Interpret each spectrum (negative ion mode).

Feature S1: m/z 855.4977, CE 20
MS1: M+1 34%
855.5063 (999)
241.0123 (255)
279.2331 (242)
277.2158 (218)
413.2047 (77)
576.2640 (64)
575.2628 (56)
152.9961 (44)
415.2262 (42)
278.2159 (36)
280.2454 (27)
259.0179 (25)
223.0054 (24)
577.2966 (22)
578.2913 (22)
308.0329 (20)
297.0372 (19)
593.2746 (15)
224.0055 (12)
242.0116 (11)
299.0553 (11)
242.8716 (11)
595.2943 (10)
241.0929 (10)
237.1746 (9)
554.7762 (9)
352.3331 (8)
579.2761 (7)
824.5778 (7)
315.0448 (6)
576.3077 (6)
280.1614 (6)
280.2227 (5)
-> Likely formula C45H77O13P ([M-H]-, ion C45H76O13P-). RT = 3.4 min

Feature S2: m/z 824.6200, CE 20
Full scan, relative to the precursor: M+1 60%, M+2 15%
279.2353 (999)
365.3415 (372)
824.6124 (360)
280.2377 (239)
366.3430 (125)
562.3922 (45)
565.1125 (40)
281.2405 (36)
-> [M-H]- of PE 18:2_24:1, C47H88NO8P (rule-based lipid annotation). RT = 5.5 min

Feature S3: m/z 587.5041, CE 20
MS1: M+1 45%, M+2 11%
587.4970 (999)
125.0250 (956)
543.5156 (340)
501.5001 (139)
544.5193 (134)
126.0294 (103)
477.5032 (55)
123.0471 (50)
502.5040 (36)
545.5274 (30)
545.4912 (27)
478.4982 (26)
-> Likely formula C38H68O4 ([M-H]-, ion C38H67O4-). RT = 6.0 min.
Ranked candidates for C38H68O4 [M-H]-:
  CCCCCCCCCCCCCCCCCCCCCCCCCCCCCCCC(=O)c1c(O)cc(O)cc1O (in silico): 10%
  none of these: 90%

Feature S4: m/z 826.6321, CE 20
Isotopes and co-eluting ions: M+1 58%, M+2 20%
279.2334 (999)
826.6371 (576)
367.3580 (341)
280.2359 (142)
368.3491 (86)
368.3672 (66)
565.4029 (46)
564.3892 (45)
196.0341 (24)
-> Composition C47H89NO8P-; not identified further. RT = 6.0 min

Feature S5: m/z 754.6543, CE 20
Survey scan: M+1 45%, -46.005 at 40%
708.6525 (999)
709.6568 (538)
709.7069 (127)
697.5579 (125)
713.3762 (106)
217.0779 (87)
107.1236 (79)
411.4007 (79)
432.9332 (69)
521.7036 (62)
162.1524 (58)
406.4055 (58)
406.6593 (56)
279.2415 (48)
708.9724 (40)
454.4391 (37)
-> Composition C45H88NO7-; not identified further. RT = 6.2 min

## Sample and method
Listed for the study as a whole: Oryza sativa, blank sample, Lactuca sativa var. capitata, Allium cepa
Mass spectrometer: Waters Xevo G2 Q-Tof
This injection: tissue: leaf, stem; organism: Lactuca sativa var. capitata
Title: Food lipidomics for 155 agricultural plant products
